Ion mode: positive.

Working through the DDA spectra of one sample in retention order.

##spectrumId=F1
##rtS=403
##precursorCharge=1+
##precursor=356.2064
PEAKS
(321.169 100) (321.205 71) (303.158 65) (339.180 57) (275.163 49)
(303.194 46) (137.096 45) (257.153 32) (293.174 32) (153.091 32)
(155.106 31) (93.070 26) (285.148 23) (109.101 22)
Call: Likely formula C18H26O6 ([M+NH4]+, ion C18H30NO6+). (p = 0.98).
Assigned peaks: 93.070: C7H9+; 109.101: C8H13+; 137.096: C9H13O+; 153.091: C9H13O2+; 155.106: C9H15O2+; 257.153: C17H21O2+ (loss of CH9NO4); 275.163: C17H23O3+ (loss of CH7NO3); 285.148: C18H21O3+ (loss of H9NO3); 293.174: C17H25O4+ (loss of CH5NO2); 303.158: C18H23O4+ (loss of 2 H2O + NH3); 321.169: C18H25O5+ (loss of H2O + NH3); 339.180: C18H27O6+ (loss of NH3)

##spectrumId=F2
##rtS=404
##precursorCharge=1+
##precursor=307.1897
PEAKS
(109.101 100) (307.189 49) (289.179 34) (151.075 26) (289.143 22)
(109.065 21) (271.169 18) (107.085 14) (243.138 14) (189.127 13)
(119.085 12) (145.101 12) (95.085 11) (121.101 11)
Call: The ion is C18H27O4+. (p = 0.99).
Assigned peaks: 95.085: C7H11+; 107.085: C8H11+; 109.065: C7H9O+ (loss of C11H18O3); 109.101: C8H13+ (loss of C10H14O4); 119.085: C9H11+ (loss of C9H16O4); 151.075: C9H11O2+ (loss of C9H16O2); 189.127: C13H17O+ (loss of C5H10O3); 243.138: C16H19O2+ (loss of C2H8O2); 271.169: C18H23O2+ (loss of 2 H2O); 289.179: C18H25O3+ (loss of H2O); 307.189: C18H27O4+ precursor

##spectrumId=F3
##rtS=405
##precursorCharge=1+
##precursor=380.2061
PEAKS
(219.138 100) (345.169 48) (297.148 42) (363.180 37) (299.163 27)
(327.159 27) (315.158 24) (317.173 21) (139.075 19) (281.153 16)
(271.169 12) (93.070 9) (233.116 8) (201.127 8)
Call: Likely formula C20H26O6 ([M+NH4]+, ion C20H30NO6+). (p = 1.00).
Assigned peaks: 93.070: C7H9+; 139.075: C8H11O2+; 201.127: C14H17O+ (loss of C6H13NO5); 219.138: C14H19O2+ (loss of C6H11NO4); 233.116: C14H17O3+ (loss of C6H13NO3); 271.169: C18H23O2+ (loss of C2H7NO4); 281.153: C19H21O2+ (loss of CH9NO4); 297.148: C19H21O3+ (loss of CH9NO3); 299.163: C19H23O3+ (loss of CH7NO3); 315.158: C19H23O4+ (loss of CH7NO2); 317.173: C19H25O4+ (loss of CH5NO2); 327.159: C20H23O4+ (loss of 2 H2O + NH3); 345.169: C20H25O5+ (loss of H2O + NH3); 363.180: C20H27O6+ (loss of NH3)

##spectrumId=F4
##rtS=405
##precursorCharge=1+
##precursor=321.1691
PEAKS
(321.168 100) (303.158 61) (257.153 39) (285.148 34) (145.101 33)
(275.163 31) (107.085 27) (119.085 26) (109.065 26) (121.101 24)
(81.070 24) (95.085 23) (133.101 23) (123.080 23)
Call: The ion is C18H25O5+. (p = 0.99).
Assigned peaks: 81.070: C6H9+; 95.085: C7H11+; 107.085: C8H11+; 109.065: C7H9O+; 119.085: C9H11+; 257.153: C17H21O2+ (loss of CH2O2 + H2O); 275.163: C17H23O3+ (loss of CH2O2); 285.148: C18H21O3+ (loss of 2 H2O); 303.158: C18H23O4+ (loss of H2O); 321.168: C18H25O5+ precursor

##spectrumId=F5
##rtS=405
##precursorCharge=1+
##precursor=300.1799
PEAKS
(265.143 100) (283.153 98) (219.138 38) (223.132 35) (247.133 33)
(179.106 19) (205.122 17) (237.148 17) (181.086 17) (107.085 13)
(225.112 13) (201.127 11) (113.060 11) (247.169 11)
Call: Likely formula C15H22O5 ([M+NH4]+, ion C15H26NO5+). (p = 0.96).
Assigned peaks: 107.085: C8H11+ (loss of C7H15NO5); 113.060: C6H9O2+ (loss of C9H17NO3); 179.106: C11H15O2+ (loss of C4H11NO3); 181.086: C10H13O3+ (loss of C5H13NO2); 201.127: C14H17O+ (loss of CH9NO4); 205.122: C13H17O2+ (loss of C2H9NO3); 219.138: C14H19O2+ (loss of CH7NO3); 223.132: C13H19O3+ (loss of C2H7NO2); 225.112: C12H17O4+ (loss of C3H9NO); 237.148: C14H21O3+ (loss of CH5NO2); 247.133: C15H19O3+ (loss of 2 H2O + NH3); 265.143: C15H21O4+ (loss of H2O + NH3); 283.153: C15H23O5+ (loss of NH3)

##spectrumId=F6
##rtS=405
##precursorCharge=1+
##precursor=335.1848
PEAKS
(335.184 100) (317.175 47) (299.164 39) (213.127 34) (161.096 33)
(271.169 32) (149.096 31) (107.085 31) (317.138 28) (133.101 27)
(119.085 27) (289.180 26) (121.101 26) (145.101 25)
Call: The ion is C19H27O5+. (p = 0.98).
Assigned peaks: 107.085: C8H11+; 119.085: C9H11+; 149.096: C10H13O+ (loss of C9H14O4); 161.096: C11H13O+ (loss of C8H14O4); 213.127: C15H17O+ (loss of C4H10O4); 271.169: C18H23O2+ (loss of CH2O2 + H2O); 289.180: C18H25O3+ (loss of CH2O2); 299.164: C19H23O3+ (loss of 2 H2O); 317.175: C19H25O4+ (loss of H2O); 335.184: C19H27O5+ precursor

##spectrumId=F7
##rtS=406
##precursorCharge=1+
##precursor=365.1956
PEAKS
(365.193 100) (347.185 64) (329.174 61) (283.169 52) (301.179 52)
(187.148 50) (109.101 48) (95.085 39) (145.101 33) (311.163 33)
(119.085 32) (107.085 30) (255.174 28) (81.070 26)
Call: Likely formula C20H28O6 ([M+H]+, ion C20H29O6+). (p = 0.93).
Assigned peaks: 81.070: C6H9+; 95.085: C7H11+; 107.085: C8H11+; 109.101: C8H13+; 119.085: C9H11+; 187.148: C14H19+ (loss of C6H10O6); 255.174: C18H23O+ (loss of C2H6O5); 283.169: C19H23O2+ (loss of CH6O4); 301.179: C19H25O3+ (loss of CH2O2 + H2O); 311.163: C20H23O3+ (loss of 3 H2O); 329.174: C20H25O4+ (loss of 2 H2O); 347.185: C20H27O5+ (loss of H2O); 365.193: C20H29O6+ precursor

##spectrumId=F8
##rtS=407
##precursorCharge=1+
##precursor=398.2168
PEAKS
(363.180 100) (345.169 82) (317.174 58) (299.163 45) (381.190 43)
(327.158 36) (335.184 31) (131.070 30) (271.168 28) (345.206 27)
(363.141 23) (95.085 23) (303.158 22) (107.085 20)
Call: Likely formula C20H28O7 ([M+NH4]+, ion C20H32NO7+). (p = 0.94).
Assigned peaks: 95.085: C7H11+; 107.085: C8H11+; 131.070: C6H11O3+; 271.168: C18H23O2+ (loss of C2H9NO5); 299.163: C19H23O3+ (loss of CH9NO4); 303.158: C18H23O4+ (loss of C2H9NO3); 317.174: C19H25O4+ (loss of CH7NO3); 327.158: C20H23O4+ (loss of H9NO3); 335.184: C19H27O5+ (loss of CH5NO2); 345.169: C20H25O5+ (loss of 2 H2O + NH3); 363.180: C20H27O6+ (loss of H2O + NH3); 381.190: C20H29O7+ (loss of NH3)

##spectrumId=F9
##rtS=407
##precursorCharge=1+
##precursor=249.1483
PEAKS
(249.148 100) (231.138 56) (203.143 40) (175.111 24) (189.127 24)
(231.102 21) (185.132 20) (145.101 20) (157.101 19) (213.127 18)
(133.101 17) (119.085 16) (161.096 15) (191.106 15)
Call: The ion is C15H21O3+. Likely class: Prenol lipids. (p = 1.00).
Assigned peaks: 119.085: C9H11+ (loss of C6H10O3); 157.101: C12H13+ (loss of C3H8O3); 161.096: C11H13O+ (loss of C4H8O2); 175.111: C12H15O+ (loss of C3H6O2); 185.132: C14H17+ (loss of CH2O2 + H2O); 189.127: C13H17O+ (loss of C2H4O2); 191.106: C12H15O2+ (loss of C3H6O); 203.143: C14H19O+ (loss of CH2O2); 213.127: C15H17O+ (loss of 2 H2O); 231.138: C15H19O2+ (loss of H2O); 249.148: C15H21O3+ precursor

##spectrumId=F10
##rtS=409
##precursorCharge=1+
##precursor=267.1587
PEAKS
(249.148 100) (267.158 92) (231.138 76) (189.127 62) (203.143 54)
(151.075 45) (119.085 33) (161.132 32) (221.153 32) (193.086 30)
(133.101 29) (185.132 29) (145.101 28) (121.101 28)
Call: The ion is C15H23O4+. (p = 1.00).
Assigned peaks: 119.085: C9H11+ (loss of C6H12O4); 151.075: C9H11O2+ (loss of C6H12O2); 161.132: C12H17+ (loss of C3H6O4); 185.132: C14H17+ (loss of CH6O4); 189.127: C13H17O+ (loss of C2H6O3); 193.086: C11H13O3+ (loss of C4H10O); 203.143: C14H19O+ (loss of CH2O2 + H2O); 221.153: C14H21O2+ (loss of CH2O2); 231.138: C15H19O2+ (loss of 2 H2O); 249.148: C15H21O3+ (loss of H2O); 267.158: C15H23O4+ precursor

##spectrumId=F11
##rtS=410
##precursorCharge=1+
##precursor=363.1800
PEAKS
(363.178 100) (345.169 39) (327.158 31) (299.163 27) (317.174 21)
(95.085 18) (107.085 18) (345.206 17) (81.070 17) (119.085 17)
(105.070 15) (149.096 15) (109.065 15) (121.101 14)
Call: The ion is C20H27O6+. (p = 1.00).
Assigned peaks: 81.070: C6H9+; 95.085: C7H11+; 105.070: C8H9+; 107.085: C8H11+; 109.065: C7H9O+; 119.085: C9H11+; 149.096: C10H13O+; 299.163: C19H23O3+ (loss of CH2O2 + H2O); 317.174: C19H25O4+ (loss of CH2O2); 327.158: C20H23O4+ (loss of 2 H2O); 345.169: C20H25O5+ (loss of H2O); 363.178: C20H27O6+ precursor

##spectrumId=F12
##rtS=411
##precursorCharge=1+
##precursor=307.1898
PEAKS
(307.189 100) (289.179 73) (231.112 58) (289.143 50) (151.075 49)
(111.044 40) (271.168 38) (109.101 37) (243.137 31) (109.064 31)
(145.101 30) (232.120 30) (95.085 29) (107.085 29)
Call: The ion is C18H27O4+. (p = 1.00).
Assigned peaks: 95.085: C7H11+; 107.085: C8H11+; 109.064: C7H9O+ (loss of C11H18O3); 109.101: C8H13+ (loss of C10H14O4); 111.044: C6H7O2+ (loss of C12H20O2); 151.075: C9H11O2+ (loss of C9H16O2); 243.137: C16H19O2+ (loss of C2H8O2); 271.168: C18H23O2+ (loss of 2 H2O); 289.179: C18H25O3+ (loss of H2O); 307.189: C18H27O4+ precursor

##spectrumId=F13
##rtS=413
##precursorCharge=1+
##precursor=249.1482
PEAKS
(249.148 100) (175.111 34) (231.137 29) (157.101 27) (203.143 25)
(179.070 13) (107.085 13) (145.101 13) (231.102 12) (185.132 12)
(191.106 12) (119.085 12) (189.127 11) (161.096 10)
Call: The ion is C15H21O3+. Likely class: Prenol lipids. (p = 1.00).
Assigned peaks: 107.085: C8H11+ (loss of C7H10O3); 119.085: C9H11+ (loss of C6H10O3); 157.101: C12H13+ (loss of C3H8O3); 161.096: C11H13O+ (loss of C4H8O2); 175.111: C12H15O+ (loss of C3H6O2); 179.070: C10H11O3+ (loss of C5H10); 185.132: C14H17+ (loss of CH2O2 + H2O); 189.127: C13H17O+ (loss of C2H4O2); 191.106: C12H15O2+ (loss of C3H6O); 203.143: C14H19O+ (loss of CH2O2); 231.137: C15H19O2+ (loss of H2O); 249.148: C15H21O3+ precursor

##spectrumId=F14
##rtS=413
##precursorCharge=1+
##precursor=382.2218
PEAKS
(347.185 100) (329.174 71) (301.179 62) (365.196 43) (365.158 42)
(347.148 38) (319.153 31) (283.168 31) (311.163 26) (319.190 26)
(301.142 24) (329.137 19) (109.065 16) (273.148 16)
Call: Likely formula C20H28O6 ([M+NH4]+, ion C20H32NO6+). (p = 0.97).
Assigned peaks: 109.065: C7H9O+; 273.148: C17H21O3+ (loss of C3H11NO3); 283.168: C19H23O2+ (loss of CH9NO4); 301.142: C18H21O4+ (loss of C2H11NO2); 301.179: C19H25O3+ (loss of CH7NO3); 311.163: C20H23O3+ (loss of H9NO3); 319.153: C18H23O5+ (loss of C2H9NO); 319.190: C19H27O4+ (loss of CH5NO2); 329.174: C20H25O4+ (loss of 2 H2O + NH3); 347.185: C20H27O5+ (loss of H2O + NH3); 365.196: C20H29O6+ (loss of NH3)

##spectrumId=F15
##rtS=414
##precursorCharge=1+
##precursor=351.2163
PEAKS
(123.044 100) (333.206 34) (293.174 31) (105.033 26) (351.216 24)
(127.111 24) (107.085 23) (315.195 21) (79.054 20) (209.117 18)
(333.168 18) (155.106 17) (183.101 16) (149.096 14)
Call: The ion is C20H31O5+. (p = 1.00).
Assigned peaks: 79.054: C6H7+; 105.033: C7H5O+; 107.085: C8H11+; 123.044: C7H7O2+; 127.111: C8H15O+; 149.096: C10H13O+; 155.106: C9H15O2+ (loss of C11H16O3); 183.101: C10H15O3+ (loss of C10H16O2); 209.117: C12H17O3+ (loss of C8H14O2); 293.174: C17H25O4+ (loss of C3H6O); 315.195: C20H27O3+ (loss of 2 H2O); 333.206: C20H29O4+ (loss of H2O); 351.216: C20H31O5+ precursor

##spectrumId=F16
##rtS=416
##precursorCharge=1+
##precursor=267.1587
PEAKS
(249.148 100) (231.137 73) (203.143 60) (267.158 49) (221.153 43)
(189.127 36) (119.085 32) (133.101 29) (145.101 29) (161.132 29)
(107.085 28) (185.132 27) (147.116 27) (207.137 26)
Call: The ion is C15H23O4+. Likely class: Prenol lipids. (p = 1.00).
Assigned peaks: 107.085: C8H11+ (loss of C7H12O4); 119.085: C9H11+ (loss of C6H12O4); 147.116: C11H15+ (loss of C4H8O4); 161.132: C12H17+ (loss of C3H6O4); 185.132: C14H17+ (loss of CH6O4); 189.127: C13H17O+ (loss of C2H6O3); 203.143: C14H19O+ (loss of CH2O2 + H2O); 207.137: C13H19O2+ (loss of C2H4O2); 221.153: C14H21O2+ (loss of CH2O2); 231.137: C15H19O2+ (loss of 2 H2O); 249.148: C15H21O3+ (loss of H2O); 267.158: C15H23O4+ precursor

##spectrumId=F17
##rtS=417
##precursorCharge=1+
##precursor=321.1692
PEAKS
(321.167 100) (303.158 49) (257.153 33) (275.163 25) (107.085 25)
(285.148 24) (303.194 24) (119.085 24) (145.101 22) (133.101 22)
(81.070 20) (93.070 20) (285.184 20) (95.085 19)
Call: Likely formula C18H24O5 ([M+H]+, ion C18H25O5+). (p = 0.90).
Assigned peaks: 81.070: C6H9+; 93.070: C7H9+; 95.085: C7H11+; 107.085: C8H11+; 119.085: C9H11+; 257.153: C17H21O2+ (loss of CH2O2 + H2O); 275.163: C17H23O3+ (loss of CH2O2); 285.148: C18H21O3+ (loss of 2 H2O); 303.158: C18H23O4+ (loss of H2O); 321.167: C18H25O5+ precursor

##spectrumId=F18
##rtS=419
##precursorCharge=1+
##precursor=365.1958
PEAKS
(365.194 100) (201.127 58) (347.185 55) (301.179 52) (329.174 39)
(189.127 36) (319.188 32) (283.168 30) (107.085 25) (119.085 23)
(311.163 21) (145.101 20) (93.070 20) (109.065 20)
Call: Likely formula C20H28O6 ([M+H]+, ion C20H29O6+). (p = 0.90).
Assigned peaks: 93.070: C7H9+; 107.085: C8H11+; 109.065: C7H9O+; 119.085: C9H11+; 189.127: C13H17O+ (loss of C7H12O5); 201.127: C14H17O+ (loss of C6H12O5); 283.168: C19H23O2+ (loss of CH6O4); 301.179: C19H25O3+ (loss of CH2O2 + H2O); 311.163: C20H23O3+ (loss of 3 H2O); 329.174: C20H25O4+ (loss of 2 H2O); 347.185: C20H27O5+ (loss of H2O); 365.194: C20H29O6+ precursor

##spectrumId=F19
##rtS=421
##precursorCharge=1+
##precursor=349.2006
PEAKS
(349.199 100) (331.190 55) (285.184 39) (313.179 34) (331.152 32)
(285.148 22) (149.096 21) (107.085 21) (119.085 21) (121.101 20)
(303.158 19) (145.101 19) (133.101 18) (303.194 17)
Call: The ion is C20H29O5+. (p = 1.00).
Assigned peaks: 107.085: C8H11+; 119.085: C9H11+; 149.096: C10H13O+; 285.148: C18H21O3+ (loss of C2H8O2); 285.184: C19H25O2+ (loss of CH2O2 + H2O); 303.158: C18H23O4+ (loss of C2H6O); 313.179: C20H25O3+ (loss of 2 H2O); 331.190: C20H27O4+ (loss of H2O); 349.199: C20H29O5+ precursor

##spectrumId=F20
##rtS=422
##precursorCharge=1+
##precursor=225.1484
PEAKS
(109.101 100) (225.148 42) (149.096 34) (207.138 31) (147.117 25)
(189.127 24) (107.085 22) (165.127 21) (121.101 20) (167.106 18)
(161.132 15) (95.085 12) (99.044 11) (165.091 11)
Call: Likely formula C13H20O3 ([M+H]+, ion C13H21O3+). (p = 0.90).
Assigned peaks: 95.085: C7H11+ (loss of C6H10O3); 99.044: C5H7O2+ (loss of C8H14O); 107.085: C8H11+ (loss of C5H10O3); 109.101: C8H13+ (loss of C5H8O3); 147.117: C11H15+ (loss of C2H6O3); 149.096: C10H13O+ (loss of C3H8O2); 161.132: C12H17+ (loss of CH2O2 + H2O); 165.091: C10H13O2+ (loss of C3H8O); 165.127: C11H17O+ (loss of C2H4O2); 167.106: C10H15O2+ (loss of C3H6O); 189.127: C13H17O+ (loss of 2 H2O); 207.138: C13H19O2+ (loss of H2O); 225.148: C13H21O3+ precursor
